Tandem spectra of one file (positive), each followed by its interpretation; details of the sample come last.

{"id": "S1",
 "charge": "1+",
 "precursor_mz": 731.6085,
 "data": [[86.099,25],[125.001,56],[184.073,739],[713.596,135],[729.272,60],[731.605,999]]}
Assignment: [M+H]+ of SM 36:1;O2, C41H83N2O6P (rule-based lipid annotation). Eluted at 387 s.
Annotated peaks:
  731.605: C41H84N2O6P+ precursor
  713.596: C41H82N2O5P+ (loss of H2O)
  184.073: C5H15NO4P+
  125.001: C2H6O4P+

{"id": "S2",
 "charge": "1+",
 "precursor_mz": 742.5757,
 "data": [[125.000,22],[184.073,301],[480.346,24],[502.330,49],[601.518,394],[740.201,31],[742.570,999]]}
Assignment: Lipid: PC O-34:3 (C42H80NO7P, [M+H]+). Eluted at 387 s.
Annotated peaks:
  742.570: C42H81NO7P+ precursor
  601.518: C39H69O4+
  502.330: C26H49NO6P+
  480.346: C24H51NO6P+
  184.073: C5H15NO4P+
  125.000: C2H6O4P+

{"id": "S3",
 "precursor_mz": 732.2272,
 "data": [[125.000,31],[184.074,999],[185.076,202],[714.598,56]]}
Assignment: Not annotated. Eluted at 389 s.

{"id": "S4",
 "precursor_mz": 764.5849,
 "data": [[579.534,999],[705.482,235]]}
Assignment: Unassigned. Eluted at 390 s.

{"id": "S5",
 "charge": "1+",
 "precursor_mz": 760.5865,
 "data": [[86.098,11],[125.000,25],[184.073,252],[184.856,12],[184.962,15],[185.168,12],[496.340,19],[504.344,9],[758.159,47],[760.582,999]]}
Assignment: [M+H]+ of PC 34:1, C42H82NO8P (rule-based lipid annotation). Eluted at 392 s.
Annotated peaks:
  760.582: C42H83NO8P+ precursor
  496.340: C24H51NO7P+
  184.073: C5H15NO4P+
  125.000: C2H6O4P+

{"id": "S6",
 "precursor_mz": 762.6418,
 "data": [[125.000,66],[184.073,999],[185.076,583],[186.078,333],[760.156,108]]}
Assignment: Unknown. Eluted at 398 s.

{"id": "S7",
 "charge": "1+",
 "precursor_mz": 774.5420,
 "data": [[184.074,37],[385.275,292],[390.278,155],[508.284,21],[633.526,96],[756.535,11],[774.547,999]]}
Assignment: The ion is C45H77NO7P+. Estimated probability 1.00. Eluted at 400 s.
Annotated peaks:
  774.547: C45H77NO7P+ precursor
  633.526: C43H69O3+
  508.284: C27H43NO6P+
  184.074: C5H15NO4P+

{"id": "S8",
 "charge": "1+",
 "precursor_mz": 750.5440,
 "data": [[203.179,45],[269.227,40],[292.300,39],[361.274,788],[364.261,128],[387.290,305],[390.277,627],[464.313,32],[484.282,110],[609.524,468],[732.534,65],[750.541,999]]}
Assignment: Likely formula C43H76NO7P ([M+H]+, ion C43H77NO7P+). Class: Glycerophospholipids. Estimated probability 0.99. Eluted at 402 s.
Annotated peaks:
  750.541: C43H77NO7P+ precursor
  732.534: C43H75NO6P+ (loss of H2O)
  484.282: C25H43NO6P+
  464.313: C23H47NO6P+
  390.277: C20H41NO4P+
  387.290: C25H39O3+
  364.261: C18H39NO4P+
  361.274: C23H37O3+
  292.300: C20H38N+
  269.227: C20H29+
  203.179: C15H23+

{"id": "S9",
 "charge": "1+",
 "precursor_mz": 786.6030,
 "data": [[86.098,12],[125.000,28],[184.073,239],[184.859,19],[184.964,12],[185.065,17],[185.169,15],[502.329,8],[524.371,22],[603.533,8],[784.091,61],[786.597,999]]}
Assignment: phosphatidylcholine; PC 36:2; C44H84NO8P; [M+H]+. Eluted at 405 s.
Annotated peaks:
  786.597: C44H85NO8P+ precursor
  524.371: C26H55NO7P+
  184.073: C5H15NO4P+
  125.000: C2H6O4P+

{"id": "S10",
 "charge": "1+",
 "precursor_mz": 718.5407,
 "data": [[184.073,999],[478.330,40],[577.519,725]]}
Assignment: The ion is C39H77NO8P+. Class: Glycerophospholipids. Estimated probability 0.99. Eluted at 407 s.
Annotated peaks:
  577.519: C37H69O4+
  478.330: C24H49NO6P+
  184.073: C5H15NO4P+

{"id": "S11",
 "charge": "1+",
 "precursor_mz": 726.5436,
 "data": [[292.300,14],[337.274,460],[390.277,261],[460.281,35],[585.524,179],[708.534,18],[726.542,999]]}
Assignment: [M+H]+ of PE O-36:4, C41H76NO7P. Estimated probability 0.99. Eluted at 408 s.
Annotated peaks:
  726.542: C41H77NO7P+ precursor
  585.524: C39H69O3+
  460.281: C23H43NO6P+
  390.277: C20H41NO4P+
  337.274: C21H37O3+

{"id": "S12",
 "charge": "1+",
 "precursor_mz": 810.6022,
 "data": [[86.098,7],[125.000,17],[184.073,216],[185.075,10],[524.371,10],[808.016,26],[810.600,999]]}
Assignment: Fragments are those of a phosphatidylcholine. Mass fits PC 38:4, C46H84NO8P, as [M+H]+. Eluted at 408 s.
Annotated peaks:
  810.600: C46H85NO8P+ precursor
  524.371: C26H55NO7P+
  184.073: C5H15NO4P+
  125.000: C2H6O4P+

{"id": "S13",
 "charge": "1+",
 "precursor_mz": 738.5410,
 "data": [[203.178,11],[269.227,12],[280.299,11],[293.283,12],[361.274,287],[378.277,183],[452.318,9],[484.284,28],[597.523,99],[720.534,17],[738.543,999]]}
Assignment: Likely formula C42H76NO7P ([M+H]+, ion C42H77NO7P+). Class: Glycerophospholipids. Estimated probability 0.99. Eluted at 413 s.
Annotated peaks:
  738.543: C42H77NO7P+ precursor
  720.534: C42H75NO6P+ (loss of H2O)
  597.523: C40H69O3+
  484.284: C25H43NO6P+
  378.277: C19H41NO4P+
  361.274: C23H37O3+
  293.283: C20H37O+
  269.227: C20H29+

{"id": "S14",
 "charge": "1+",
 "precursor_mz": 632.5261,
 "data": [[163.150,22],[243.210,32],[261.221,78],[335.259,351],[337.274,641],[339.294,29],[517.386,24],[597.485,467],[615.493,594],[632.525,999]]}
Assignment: diacylglycerol; DG 18:2_18:3; C39H66O5; [M+NH4]+. Eluted at 415 s.
Annotated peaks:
  632.525: C39H70NO5+ precursor
  337.274: C21H37O3+
  335.259: C21H35O3+
  261.221: C18H29O+
  243.210: C18H27+

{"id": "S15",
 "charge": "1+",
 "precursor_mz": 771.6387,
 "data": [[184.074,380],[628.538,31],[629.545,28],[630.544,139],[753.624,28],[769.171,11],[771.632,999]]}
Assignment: Lipid: SM 39:2;O2 (C44H87N2O6P, [M+H]+). Eluted at 415 s.
Annotated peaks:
  771.632: C44H88N2O6P+ precursor
  753.624: C44H86N2O5P+ (loss of H2O)
  184.074: C5H15NO4P+

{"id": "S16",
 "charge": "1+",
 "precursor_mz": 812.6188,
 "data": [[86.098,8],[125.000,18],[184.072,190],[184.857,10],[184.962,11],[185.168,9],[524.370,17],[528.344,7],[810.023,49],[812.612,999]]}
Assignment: Level 3: PC 38:3 | C46H86NO8P | [M+H]+. Eluted at 418 s.
Annotated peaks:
  812.612: C46H87NO8P+ precursor
  524.370: C26H55NO7P+
  184.072: C9H12O4+•
  125.000: C2H6O4P+

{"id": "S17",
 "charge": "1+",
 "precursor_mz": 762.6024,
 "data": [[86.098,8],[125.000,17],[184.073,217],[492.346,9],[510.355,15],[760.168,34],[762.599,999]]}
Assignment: phosphatidylcholine; PC 34:0; C42H84NO8P; [M+H]+. Eluted at 422 s.
Annotated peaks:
  762.599: C42H85NO8P+ precursor
  510.355: C25H53NO7P+
  184.073: C5H15NO4P+
  125.000: C2H6O4P+

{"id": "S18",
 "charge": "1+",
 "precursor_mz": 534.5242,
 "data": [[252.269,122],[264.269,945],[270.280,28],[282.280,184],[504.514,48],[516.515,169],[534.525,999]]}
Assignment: The ion is C35H68NO2+. Class: Sphingolipids. Estimated probability 1.00. Eluted at 425 s.
Annotated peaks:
  534.525: C35H68NO2+ precursor
  516.515: C35H66NO+ (loss of H2O)
  504.514: C34H66NO+ (loss of CH2O)
  282.280: C18H36NO+
  264.269: C18H34N+
  252.269: C17H34N+

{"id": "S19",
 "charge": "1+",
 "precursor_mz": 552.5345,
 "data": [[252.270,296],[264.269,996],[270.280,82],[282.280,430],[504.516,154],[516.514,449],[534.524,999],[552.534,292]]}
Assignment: Lipid: Cer 18:1;O2/17:0 (C35H69NO3, [M+H]+). Eluted at 425 s.
Annotated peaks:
  552.534: C35H70NO3+ precursor
  534.524: C35H68NO2+ (loss of H2O)
  516.514: C35H66NO+ (loss of 2 H2O)
  504.516: C34H66NO+ (loss of CH4O2)
  282.280: C18H36NO+
  270.280: C17H36NO+
  264.269: C18H34N+
  252.270: C17H34N+

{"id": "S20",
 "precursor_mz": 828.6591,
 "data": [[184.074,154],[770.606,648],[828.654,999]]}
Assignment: Unknown. Eluted at 427 s.

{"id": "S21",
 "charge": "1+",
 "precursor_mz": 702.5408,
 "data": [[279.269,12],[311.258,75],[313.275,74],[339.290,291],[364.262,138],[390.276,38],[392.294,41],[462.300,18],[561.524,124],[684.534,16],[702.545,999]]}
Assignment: Likely formula C39H76NO7P ([M+H]+, ion C39H77NO7P+). Class: Glycerophospholipids. Estimated probability 1.00. Eluted at 428 s.
Annotated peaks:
  702.545: C39H77NO7P+ precursor
  684.534: C39H75NO6P+ (loss of H2O)
  561.524: C37H69O3+
  462.300: C23H45NO6P+
  392.294: C20H43NO4P+
  390.276: C20H41NO4P+
  339.290: C21H39O3+
  313.275: C19H37O3+
  311.258: C19H35O3+
  279.269: C19H35O+

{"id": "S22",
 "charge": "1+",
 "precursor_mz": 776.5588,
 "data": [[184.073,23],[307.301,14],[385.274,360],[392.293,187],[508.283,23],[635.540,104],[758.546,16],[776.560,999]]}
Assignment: The ion is C45H79NO7P+. Class: Glycerophospholipids. Estimated probability 1.00. Eluted at 429 s.
Annotated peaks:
  776.560: C45H79NO7P+ precursor
  758.546: C45H77NO6P+ (loss of H2O)
  508.283: C27H43NO6P+
  392.293: C20H43NO4P+
  184.073: C5H15NO4P+

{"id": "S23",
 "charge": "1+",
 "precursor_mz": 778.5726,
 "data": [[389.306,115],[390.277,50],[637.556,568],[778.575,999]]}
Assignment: The ion is C45H81NO7P+. Class: Glycerophospholipids. Estimated probability 0.99. Eluted at 430 s.
Annotated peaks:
  778.575: C45H81NO7P+ precursor
  637.556: C43H73O3+
  390.277: C20H41NO4P+
  389.306: C25H41O3+

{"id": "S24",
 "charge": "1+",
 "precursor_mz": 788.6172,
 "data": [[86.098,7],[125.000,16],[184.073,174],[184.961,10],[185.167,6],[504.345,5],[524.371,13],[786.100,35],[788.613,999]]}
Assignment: phosphatidylcholine; PC 36:1; C44H86NO8P; [M+H]+. Only the total of carbons and double bonds is known. Eluted at 431 s.
Annotated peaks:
  788.613: C44H87NO8P+ precursor
  524.371: C26H55NO7P+
  184.073: C5H15NO4P+
  125.000: C2H6O4P+

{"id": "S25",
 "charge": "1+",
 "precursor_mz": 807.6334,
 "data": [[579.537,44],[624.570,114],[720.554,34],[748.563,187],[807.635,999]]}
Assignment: [M+Na]+ of SM 40:2;O2, C45H89N2O6P. Estimated probability 0.96. Eluted at 431 s.
Annotated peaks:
  807.635: C45H89N2NaO6P+ precursor
  748.563: C42H80NNaO6P+ (loss of C3H9N)

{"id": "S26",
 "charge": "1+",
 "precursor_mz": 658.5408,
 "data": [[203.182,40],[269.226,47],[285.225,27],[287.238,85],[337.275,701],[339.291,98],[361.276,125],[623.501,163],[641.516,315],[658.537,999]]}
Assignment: Fragments are those of a diacylglycerol. Mass fits DG 18:2_20:4, C41H68O5, as [M+NH4]+. Eluted at 432 s.
Annotated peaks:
  658.537: C41H72NO5+ precursor
  641.516: C41H69O5+ (loss of NH3)
  623.501: C41H67O4+ (loss of H2O + NH3)
  361.276: C23H37O3+
  339.291: C21H39O3+
  337.275: C21H37O3+
  287.238: C20H31O+
  269.226: C20H29+

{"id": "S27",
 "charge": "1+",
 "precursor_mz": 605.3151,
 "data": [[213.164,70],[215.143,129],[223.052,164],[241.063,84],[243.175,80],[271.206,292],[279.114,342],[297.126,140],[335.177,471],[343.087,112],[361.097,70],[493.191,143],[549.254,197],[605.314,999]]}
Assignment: Formula C33H50O6P2, ion [M+H]+. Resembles Bis (2,4-di-tert-butylphenyl) pentaerythritol diphosphite (CC(C)(C)c1ccc(OP2OCC3(CO2)COP(Oc2ccc(C(C)(C)C)cc2C(C)(C)C)OC3)c(C(C)(C)C)c1) but not peak for peak; possibly an isomer. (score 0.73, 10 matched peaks). Eluted at 435 s.
Annotated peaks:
  605.314: C33H51O6P2+ precursor
  271.206: C19H27O+
  243.175: C17H23O+
  223.052: C11H12O3P+
  215.143: C15H19O+
  213.164: C16H21+

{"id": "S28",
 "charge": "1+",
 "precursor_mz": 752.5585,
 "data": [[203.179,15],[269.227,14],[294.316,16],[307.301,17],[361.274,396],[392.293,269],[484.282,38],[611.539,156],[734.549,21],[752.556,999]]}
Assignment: [M+H]+ of PE O-38:5, C43H78NO7P. Estimated probability 0.99. Eluted at 436 s.
Annotated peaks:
  752.556: C43H79NO7P+ precursor
  734.549: C43H77NO6P+ (loss of H2O)
  611.539: C41H71O3+
  484.282: C25H43NO6P+
  392.293: C20H43NO4P+
  361.274: C23H37O3+
  307.301: C21H39O+

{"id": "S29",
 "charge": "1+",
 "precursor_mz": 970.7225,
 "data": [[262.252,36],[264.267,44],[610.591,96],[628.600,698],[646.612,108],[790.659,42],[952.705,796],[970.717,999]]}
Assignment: Likely formula C54H99NO13 ([M+H]+, ion C54H100NO13+). Class: Sphingolipids. Estimated probability 0.99. Eluted at 437 s.
Annotated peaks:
  970.717: C54H100NO13+ precursor
  952.705: C54H98NO12+ (loss of H2O)
  790.659: C48H88NO7+
  646.612: C42H80NO3+
  262.252: C18H32N+

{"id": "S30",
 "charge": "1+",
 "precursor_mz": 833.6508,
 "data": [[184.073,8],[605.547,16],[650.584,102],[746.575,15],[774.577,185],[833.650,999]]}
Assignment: [M+Na]+ of SM 42:3;O2, C47H91N2O6P. Estimated probability 0.99. Eluted at 439 s.
Annotated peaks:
  833.650: C47H91N2NaO6P+ precursor
  774.577: C44H82NNaO6P+ (loss of C3H9N)

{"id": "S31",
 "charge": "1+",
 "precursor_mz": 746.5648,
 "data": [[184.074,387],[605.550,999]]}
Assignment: The ion is C41H81NO8P+. Estimated probability 1.00. Eluted at 442 s.
Annotated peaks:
  605.550: C39H73O4+
  184.074: C5H15NO4P+

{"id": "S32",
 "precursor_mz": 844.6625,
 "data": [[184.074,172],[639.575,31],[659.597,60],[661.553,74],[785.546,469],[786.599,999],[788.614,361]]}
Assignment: Not annotated. Eluted at 444 s.

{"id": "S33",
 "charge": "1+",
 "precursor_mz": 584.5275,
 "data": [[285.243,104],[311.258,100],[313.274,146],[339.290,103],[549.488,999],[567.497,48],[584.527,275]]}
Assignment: Likely formula C35H66O5 ([M+NH4]+, ion C35H70NO5+). Class: Glycerolipids. Estimated probability 1.00. Eluted at 448 s.
Annotated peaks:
  584.527: C35H70NO5+ precursor
  567.497: C35H67O5+ (loss of NH3)
  549.488: C35H65O4+ (loss of H2O + NH3)
  339.290: C21H39O3+
  313.274: C19H37O3+
  311.258: C19H35O3+
  285.243: C17H33O3+

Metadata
Species: Homo sapiens
Clinical group: healthy control
Material: plasma
Treatment: rest
Method: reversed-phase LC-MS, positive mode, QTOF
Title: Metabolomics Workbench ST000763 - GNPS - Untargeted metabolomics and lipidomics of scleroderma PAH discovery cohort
